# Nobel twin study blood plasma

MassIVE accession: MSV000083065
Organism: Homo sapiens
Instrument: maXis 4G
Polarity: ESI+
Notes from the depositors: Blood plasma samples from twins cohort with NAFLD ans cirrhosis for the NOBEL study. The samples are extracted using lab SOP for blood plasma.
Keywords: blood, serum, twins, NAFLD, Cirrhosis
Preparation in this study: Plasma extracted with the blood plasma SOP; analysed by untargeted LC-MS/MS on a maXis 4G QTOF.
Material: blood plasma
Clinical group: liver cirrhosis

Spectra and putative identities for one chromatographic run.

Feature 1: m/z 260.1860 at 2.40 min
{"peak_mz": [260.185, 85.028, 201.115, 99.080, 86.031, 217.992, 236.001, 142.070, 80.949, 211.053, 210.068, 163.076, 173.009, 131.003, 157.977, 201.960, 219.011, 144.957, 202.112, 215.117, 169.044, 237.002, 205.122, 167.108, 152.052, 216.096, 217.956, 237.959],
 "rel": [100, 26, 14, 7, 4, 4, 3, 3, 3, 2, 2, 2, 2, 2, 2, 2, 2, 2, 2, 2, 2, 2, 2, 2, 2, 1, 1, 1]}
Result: Ion formula C13H26NO4+; adduct and structure open.
Fragment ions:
- 260.185 C13H26NO4+ precursor
- 167.108 C10H15O2+ (C3H11NO2 lost)
- 99.080 C6H11O+ (C7H15NO3 lost)
- 85.028 C4H5O2+ (C9H21NO2 lost)

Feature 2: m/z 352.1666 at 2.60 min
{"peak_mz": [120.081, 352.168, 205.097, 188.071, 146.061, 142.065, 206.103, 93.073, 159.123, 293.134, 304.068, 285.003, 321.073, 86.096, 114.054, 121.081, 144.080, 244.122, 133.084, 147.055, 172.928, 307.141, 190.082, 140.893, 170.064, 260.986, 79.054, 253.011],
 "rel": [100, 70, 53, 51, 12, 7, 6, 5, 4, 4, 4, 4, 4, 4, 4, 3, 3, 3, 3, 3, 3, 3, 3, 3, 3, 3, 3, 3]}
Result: H-phe-trp-oh, NC(Cc1ccccc1)C(=O)NC(Cc1c[nH]c2ccccc12)C(=O)O or a close isomer (C20H21N3O3, [M+H]+). Likely class: Carboxylic acids and derivatives.
Possible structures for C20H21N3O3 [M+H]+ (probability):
- H-phe-trp-oh, NC(Cc1ccccc1)C(=O)NC(Cc1c[nH]c2ccccc12)C(=O)O, p=47%
- not listed, p=53%
Fragment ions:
- 352.168 C20H22N3O3+ precursor
- 205.097 C11H13N2O2+ (C9H9NO lost)
- 188.071 C11H10NO2+ (C9H12N2O lost)
- 146.061 C9H8NO+
- 142.065 C10H8N+
- 120.081 C8H10N+

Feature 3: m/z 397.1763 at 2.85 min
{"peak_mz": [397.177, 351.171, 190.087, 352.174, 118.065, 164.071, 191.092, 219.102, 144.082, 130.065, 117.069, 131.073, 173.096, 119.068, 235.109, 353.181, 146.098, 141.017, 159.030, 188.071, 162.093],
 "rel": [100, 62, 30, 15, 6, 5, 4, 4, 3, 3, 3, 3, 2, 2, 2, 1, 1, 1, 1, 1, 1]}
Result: Formula C22H24N2O5, ion [M+H]+. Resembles Benazeprilat (O=C(O)CN1C(=O)C(NC(CCc2ccccc2)C(=O)O)CCc2ccccc21) but not peak for peak; possibly an isomer.
Fragment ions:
- 397.177 C22H25N2O5+ precursor
- 351.171 C21H23N2O3+ (CH2O2 lost)
- 190.087 C11H12NO2+
- 164.071 C9H10NO2+
- 144.082 C10H10N+
- 130.065 C9H8N+
- 118.065 C8H8N+
- 117.069 C9H9+

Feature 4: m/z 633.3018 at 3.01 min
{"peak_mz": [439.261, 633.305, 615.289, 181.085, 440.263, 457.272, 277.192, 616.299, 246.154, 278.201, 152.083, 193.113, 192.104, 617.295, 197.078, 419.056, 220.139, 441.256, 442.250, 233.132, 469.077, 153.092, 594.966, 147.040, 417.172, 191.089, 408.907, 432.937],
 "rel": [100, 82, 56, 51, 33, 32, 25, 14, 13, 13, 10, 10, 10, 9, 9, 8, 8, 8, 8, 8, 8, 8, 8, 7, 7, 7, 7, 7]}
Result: Best formula C35H42FN4O4P as [M+H]+; not identified further.
Fragment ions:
- 633.305 C35H43FN4O4P+ precursor
- 616.299 C35H42FN4O3P+•
- 615.289 C35H41FN4O3P+ (H2O lost)
- 193.113 C11H14FN2+

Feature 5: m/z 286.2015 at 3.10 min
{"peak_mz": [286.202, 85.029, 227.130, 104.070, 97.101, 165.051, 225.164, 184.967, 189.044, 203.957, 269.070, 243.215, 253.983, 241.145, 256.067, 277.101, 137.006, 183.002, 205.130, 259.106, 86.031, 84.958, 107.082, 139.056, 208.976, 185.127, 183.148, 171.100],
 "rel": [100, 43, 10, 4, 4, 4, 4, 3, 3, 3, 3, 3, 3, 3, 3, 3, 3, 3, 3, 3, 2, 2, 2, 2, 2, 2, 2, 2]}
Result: Ion formula C15H28NO4+; adduct and structure open.
Fragment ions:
- 286.202 C15H28NO4+ precursor
- 241.145 C13H21O4+ (C2H7N lost)
- 104.070 C4H10NO2+ (C11H18O2 lost)
- 97.101 C7H13+ (C8H15NO4 lost)
- 85.029 C4H5O2+

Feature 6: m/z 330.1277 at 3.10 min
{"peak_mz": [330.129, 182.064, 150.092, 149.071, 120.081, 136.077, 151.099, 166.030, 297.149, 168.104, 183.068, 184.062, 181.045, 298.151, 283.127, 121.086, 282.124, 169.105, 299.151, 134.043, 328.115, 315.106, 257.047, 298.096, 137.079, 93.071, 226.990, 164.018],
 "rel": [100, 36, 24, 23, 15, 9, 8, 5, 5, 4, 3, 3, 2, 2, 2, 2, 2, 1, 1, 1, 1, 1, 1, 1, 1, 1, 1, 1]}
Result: Level 3: C17H19N3O2S | [M+H]+ | Ufiprazole or isomer | COc1ccc2[nH]c(SCc3ncc(C)c(OC)c3C)nc2c1.
Fragment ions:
- 330.129 C17H20N3O2S+ precursor
- 297.149 C17H19N3O2+•
- 282.124 C16H16N3O2+ (CH4S lost)
- 182.064 C9H12NOS+ (C8H8N2O lost)
- 151.099 C9H13NO+•
- 150.092 C9H12NO+ (C8H8N2OS lost)
- 149.071 C8H9N2O+ (C9H11NOS lost)
- 120.081 C8H10N+
- 93.071 C7H9+

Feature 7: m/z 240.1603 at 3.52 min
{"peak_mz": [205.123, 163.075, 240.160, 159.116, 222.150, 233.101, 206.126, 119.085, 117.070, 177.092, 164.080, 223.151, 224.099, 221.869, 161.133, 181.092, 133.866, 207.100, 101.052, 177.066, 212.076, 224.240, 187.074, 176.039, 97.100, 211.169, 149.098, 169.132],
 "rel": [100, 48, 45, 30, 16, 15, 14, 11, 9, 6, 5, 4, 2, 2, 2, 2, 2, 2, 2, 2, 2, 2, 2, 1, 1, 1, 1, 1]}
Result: Ion formula C13H22NO3+; adduct and structure open. Likely class: Phenylpropanoic acids.
Fragment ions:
- 240.160 C13H22NO3+ precursor
- 222.150 C13H20NO2+ (H2O lost)
- 205.123 C13H17O2+ (H2O + NH3 lost)
- 177.092 C11H13O2+ (C2H9NO lost)
- 163.075 C10H11O2+ (C3H11NO lost)
- 159.116 C12H15+ (CH7NO3 lost)
- 119.085 C9H11+ (C4H11NO3 lost)
- 117.070 C9H9+ (C4H13NO3 lost)

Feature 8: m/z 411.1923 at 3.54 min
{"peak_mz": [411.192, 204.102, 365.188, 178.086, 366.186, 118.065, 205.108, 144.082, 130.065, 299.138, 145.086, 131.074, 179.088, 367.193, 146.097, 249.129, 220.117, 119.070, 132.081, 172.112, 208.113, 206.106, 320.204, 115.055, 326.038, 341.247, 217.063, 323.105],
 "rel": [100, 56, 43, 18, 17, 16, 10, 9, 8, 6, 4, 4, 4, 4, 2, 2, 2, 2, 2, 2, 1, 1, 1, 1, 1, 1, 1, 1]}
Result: Likely formula C23H26N2O5 ([M+H]+, ion C23H27N2O5+).
Possible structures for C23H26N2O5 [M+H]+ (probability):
- COC(=O)CN1C(=O)C(NC(CCc2ccccc2)C(=O)O)CCc2ccccc21 (in silico), p=20%
- O=C(O)CN1C(=O)C(NC(CCc2ccccc2)C(=O)O)CCCc2ccccc21, p=7%
- not listed, p=73%
Fragment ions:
- 411.192 C23H27N2O5+ precursor
- 365.188 C22H25N2O3+ (CH2O2 lost)
- 299.138 C17H19N2O3+ (C6H8O2 lost)
- 204.102 C12H14NO2+
- 178.086 C10H12NO2+
- 146.097 C10H12N+
- 144.082 C10H10N+
- 130.065 C9H8N+
- 118.065 C8H8N+

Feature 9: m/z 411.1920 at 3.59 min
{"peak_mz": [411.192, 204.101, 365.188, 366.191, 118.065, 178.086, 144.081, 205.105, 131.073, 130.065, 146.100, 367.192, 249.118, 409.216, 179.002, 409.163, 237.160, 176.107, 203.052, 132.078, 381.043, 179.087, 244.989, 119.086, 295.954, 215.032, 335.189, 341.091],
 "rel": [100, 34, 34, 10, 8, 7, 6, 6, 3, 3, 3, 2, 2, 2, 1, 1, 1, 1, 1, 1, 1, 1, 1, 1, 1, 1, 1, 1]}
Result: Likely formula C23H26N2O5 ([M+H]+, ion C23H27N2O5+). Likely class: Carboxylic acids and derivatives.
Possible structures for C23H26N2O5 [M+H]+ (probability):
- COC(=O)CN1C(=O)C(NC(CCc2ccccc2)C(=O)O)CCc2ccccc21 (in silico), p=20%
- O=C(O)CN1C(=O)C(NC(CCc2ccccc2)C(=O)O)CCCc2ccccc21, p=7%
- not listed, p=73%
Fragment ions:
- 411.192 C23H27N2O5+ precursor
- 365.188 C22H25N2O3+ (CH2O2 lost)
- 204.101 C12H14NO2+
- 178.086 C10H12NO2+
- 144.081 C10H10N+
- 130.065 C9H8N+
- 118.065 C8H8N+

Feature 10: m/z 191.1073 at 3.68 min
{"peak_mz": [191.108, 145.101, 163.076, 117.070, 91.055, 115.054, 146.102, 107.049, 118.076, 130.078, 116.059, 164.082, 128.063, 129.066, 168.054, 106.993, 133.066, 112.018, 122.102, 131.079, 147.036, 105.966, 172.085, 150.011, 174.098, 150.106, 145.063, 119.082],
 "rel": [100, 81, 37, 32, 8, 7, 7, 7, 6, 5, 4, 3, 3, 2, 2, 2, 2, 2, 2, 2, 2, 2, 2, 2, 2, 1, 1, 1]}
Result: Ion formula C12H15O2+; adduct and structure open. May be an in-source fragment.
Fragment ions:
- 191.108 C12H15O2+ precursor
- 163.076 C10H11O2+ (C2H4 lost)
- 145.101 C11H13+ (CH2O2 lost)
- 117.070 C9H9+ (C3H6O2 lost)
- 115.054 C9H7+ (C3H8O2 lost)
- 107.049 C7H7O+ (C5H8O lost)
- 91.055 C7H7+ (C5H8O2 lost)

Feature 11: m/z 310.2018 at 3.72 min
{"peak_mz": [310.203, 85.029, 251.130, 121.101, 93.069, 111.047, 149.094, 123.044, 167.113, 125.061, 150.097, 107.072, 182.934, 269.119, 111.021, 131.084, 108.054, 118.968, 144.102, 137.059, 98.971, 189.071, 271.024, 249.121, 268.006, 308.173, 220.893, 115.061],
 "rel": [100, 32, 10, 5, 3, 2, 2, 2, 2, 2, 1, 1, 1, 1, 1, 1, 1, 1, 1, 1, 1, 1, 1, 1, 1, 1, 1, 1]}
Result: CAR 10:3, C17H27NO4, [M+H]+; acylcarnitine by its class-specific fragments. Double-bond position and branching are not determined.
Fragment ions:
- 310.203 C17H28NO4+ precursor
- 125.061 C7H9O2+ (C10H19NO2 lost)
- 123.044 C7H7O2+ (C10H21NO2 lost)
- 121.101 C9H13+ (C8H15NO4 lost)
- 85.029 C4H5O2+

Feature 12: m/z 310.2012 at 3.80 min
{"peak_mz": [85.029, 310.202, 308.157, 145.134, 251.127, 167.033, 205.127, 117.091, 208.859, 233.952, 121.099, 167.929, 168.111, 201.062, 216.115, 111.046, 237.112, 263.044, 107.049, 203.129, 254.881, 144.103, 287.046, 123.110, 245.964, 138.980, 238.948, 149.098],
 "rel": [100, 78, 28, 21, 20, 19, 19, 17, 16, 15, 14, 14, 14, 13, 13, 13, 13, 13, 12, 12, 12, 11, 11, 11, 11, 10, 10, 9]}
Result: Lipid: CAR 10:3 (C17H27NO4, [M+H]+).
Fragment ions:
- 310.202 C17H28NO4+ precursor
- 251.127 C14H19O4+ (C3H9N lost)
- 237.112 C13H17O4+ (C4H11N lost)
- 216.115 C14H16O2+•
- 203.129 C10H19O4+ (C7H9N lost)
- 144.103 C7H14NO2+ (C10H14O2 lost)
- 117.091 C6H13O2+ (C11H15NO2 lost)
- 107.049 C7H7O+
- 85.029 C4H5O2+

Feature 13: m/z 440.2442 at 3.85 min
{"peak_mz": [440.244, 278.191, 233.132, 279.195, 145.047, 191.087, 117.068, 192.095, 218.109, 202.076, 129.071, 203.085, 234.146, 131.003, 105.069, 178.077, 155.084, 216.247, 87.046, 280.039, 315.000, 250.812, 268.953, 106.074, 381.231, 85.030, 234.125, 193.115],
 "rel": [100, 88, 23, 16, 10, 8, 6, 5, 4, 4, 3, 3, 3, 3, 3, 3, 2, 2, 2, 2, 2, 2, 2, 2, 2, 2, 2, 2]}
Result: Ion formula C26H34NO5+; adduct and structure open.
Fragment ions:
- 440.244 C26H34NO5+ precursor
- 278.191 C20H24N+ (C6H10O5 lost)
- 233.132 C18H17+
- 191.087 C15H11+

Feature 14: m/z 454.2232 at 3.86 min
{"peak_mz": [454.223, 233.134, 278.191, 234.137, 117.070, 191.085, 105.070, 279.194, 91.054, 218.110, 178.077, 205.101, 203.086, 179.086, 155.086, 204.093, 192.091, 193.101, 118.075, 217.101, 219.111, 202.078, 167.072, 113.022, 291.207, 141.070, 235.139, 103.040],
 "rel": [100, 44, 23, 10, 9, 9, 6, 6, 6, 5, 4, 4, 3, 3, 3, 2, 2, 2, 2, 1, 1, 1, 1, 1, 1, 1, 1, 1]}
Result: Likely formula C26H31NO6 ([M+H]+, ion C26H32NO6+).
Possible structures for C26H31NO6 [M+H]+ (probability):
- C[N+](C)(CCC=C1c2ccccc2CCc2ccccc21)C1OC(C(=O)[O-])C(O)C(O)C1O, p=59%
- not listed, p=41%
Fragment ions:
- 454.223 C26H32NO6+ precursor
- 278.191 C20H24N+ (C6H8O6 lost)
- 233.134 C18H17+
- 218.110 C17H14+•
- 205.101 C16H13+
- 203.086 C16H11+
- 193.101 C15H13+
- 191.085 C15H11+
- 179.086 C14H11+
- 155.086 C12H11+
- 117.070 C9H9+
- 105.070 C8H9+
- 91.054 C7H7+

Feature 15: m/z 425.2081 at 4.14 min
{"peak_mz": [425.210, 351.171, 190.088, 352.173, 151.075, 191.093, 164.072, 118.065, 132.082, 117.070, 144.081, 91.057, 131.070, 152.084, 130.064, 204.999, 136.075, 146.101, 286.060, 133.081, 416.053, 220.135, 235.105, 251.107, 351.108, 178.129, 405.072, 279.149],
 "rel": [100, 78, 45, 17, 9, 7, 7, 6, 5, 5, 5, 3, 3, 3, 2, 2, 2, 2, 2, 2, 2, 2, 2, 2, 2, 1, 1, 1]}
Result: [M+H]+ of benazepril (C24H28N2O5); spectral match. CCOC(=O)C(CCc1ccccc1)NC1CCc2ccccc2N(CC(=O)O)C1=O A positional isomer or stereoisomer could give the same spectrum.
Fragment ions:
- 425.210 C24H29N2O5+ precursor
- 351.171 C21H23N2O3+ (C3H6O2 lost)
- 190.088 C11H12NO2+
- 164.072 C9H10NO2+
- 144.081 C10H10N+
- 131.070 C6H11O3+
- 118.065 C8H8N+
- 117.070 C9H9+

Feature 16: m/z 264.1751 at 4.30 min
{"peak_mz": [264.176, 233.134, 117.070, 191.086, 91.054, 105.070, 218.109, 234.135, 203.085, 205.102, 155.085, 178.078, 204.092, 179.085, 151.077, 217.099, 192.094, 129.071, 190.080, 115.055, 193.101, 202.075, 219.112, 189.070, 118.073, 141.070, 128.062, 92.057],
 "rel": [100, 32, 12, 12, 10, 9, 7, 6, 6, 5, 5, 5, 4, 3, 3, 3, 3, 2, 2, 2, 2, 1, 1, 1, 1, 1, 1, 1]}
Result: Ion formula C19H22N+; adduct and structure open.
Fragment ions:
- 264.176 C19H22N+ precursor
- 233.134 C18H17+ (CH5N lost)
- 218.109 C17H14+•
- 205.102 C16H13+ (C3H9N lost)
- 193.101 C15H13+ (C4H9N lost)
- 191.086 C15H11+ (C4H11N lost)
- 178.078 C14H10+•
- 155.085 C12H11+ (C7H11N lost)
- 129.071 C10H9+ (C9H13N lost)
- 117.070 C9H9+ (C10H13N lost)
- 115.055 C9H7+ (C10H15N lost)
- 105.070 C8H9+ (C11H13N lost)
- 91.054 C7H7+ (C12H15N lost)

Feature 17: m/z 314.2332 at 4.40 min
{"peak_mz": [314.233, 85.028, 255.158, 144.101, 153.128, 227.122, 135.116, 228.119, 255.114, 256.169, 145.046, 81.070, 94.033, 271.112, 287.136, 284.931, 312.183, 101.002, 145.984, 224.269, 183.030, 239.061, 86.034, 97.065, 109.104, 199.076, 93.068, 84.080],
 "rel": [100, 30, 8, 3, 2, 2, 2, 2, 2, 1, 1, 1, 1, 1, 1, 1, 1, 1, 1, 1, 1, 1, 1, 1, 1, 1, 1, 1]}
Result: Fragments are those of a acylcarnitine. Mass fits CAR 10:1, C17H31NO4, as [M+H]+. The chain is known only by its carbons and double bonds.
Fragment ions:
- 314.233 C17H32NO4+ precursor
- 153.128 C10H17O+ (C7H15NO3 lost)
- 135.116 C10H15+ (C7H17NO4 lost)
- 85.028 C4H5O2+

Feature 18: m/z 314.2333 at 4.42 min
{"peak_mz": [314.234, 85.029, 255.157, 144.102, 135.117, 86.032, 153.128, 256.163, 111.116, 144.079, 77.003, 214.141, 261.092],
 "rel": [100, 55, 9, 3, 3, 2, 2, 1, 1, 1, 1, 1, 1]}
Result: Fragments are those of a acylcarnitine. Mass fits CAR 10:1, C17H31NO4, as [M+H]+.
Fragment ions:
- 314.234 C17H32NO4+ precursor
- 144.102 C7H14NO2+ (C10H18O2 lost)
- 135.117 C10H15+ (C7H17NO4 lost)
- 85.029 C4H5O2+

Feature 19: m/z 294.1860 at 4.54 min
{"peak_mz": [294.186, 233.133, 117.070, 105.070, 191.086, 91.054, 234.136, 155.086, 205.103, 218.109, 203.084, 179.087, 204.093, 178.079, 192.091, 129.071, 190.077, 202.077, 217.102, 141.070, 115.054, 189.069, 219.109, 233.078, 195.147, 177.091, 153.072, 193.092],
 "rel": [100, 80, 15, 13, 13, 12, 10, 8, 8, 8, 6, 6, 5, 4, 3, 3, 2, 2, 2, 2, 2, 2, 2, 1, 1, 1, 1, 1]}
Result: Ion formula C20H24NO+; adduct and structure open.
Fragment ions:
- 294.186 C20H24NO+ precursor
- 233.133 C18H17+ (C2H7NO lost)
- 218.109 C17H14+•
- 191.086 C15H11+ (C5H13NO lost)
- 155.086 C12H11+ (C8H13NO lost)
- 117.070 C9H9+ (C11H15NO lost)
- 105.070 C8H9+ (C12H15NO lost)
- 91.054 C7H7+

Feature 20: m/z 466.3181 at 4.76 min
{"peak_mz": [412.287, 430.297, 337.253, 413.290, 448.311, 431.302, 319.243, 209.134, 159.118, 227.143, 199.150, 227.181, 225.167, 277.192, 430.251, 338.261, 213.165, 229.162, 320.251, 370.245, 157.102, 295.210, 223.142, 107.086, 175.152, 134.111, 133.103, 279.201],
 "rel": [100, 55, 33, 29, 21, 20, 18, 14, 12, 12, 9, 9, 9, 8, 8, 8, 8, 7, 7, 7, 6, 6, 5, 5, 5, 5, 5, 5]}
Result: [M+H]+ of C26H43NO6. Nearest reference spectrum glycocholic acid, CC(CCC(=O)NCC(=O)O)C1CCC2C3C(O)CC4CC(O)CCC4(C)C3CC(O)C12C; the fit is partial, so an isomer is as likely.
Fragment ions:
- 430.297 C26H40NO4+ (2 H2O lost)
- 337.253 C24H33O+ (C2H11NO5 lost)
- 319.243 C24H31+ (C2H13NO6 lost)
- 227.181 C17H23+
- 227.143 C16H19O+
- 213.165 C16H21+
- 159.118 C12H15+
- 157.102 C12H13+

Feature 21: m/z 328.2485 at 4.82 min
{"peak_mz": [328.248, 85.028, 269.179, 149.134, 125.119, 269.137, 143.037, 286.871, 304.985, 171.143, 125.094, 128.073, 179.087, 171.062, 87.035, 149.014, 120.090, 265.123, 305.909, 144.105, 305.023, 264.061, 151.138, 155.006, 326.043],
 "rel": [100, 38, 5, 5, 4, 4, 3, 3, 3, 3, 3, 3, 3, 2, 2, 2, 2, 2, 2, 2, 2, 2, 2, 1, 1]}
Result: Ion formula C18H34NO4+; adduct and structure open.
Fragment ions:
- 328.248 C18H34NO4+ precursor
- 85.028 C4H5O2+

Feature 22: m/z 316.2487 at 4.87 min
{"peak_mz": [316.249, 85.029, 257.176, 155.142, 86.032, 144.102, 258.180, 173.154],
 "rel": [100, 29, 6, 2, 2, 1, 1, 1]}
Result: acylcarnitine; CAR 10:0; C17H33NO4; [M+H]+.
Fragment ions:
- 316.249 C17H34NO4+ precursor
- 257.176 C14H25O4+ (C3H9N lost)
- 155.142 C10H19O+ (C7H15NO3 lost)
- 144.102 C7H14NO2+ (C10H20O2 lost)
- 85.029 C4H5O2+
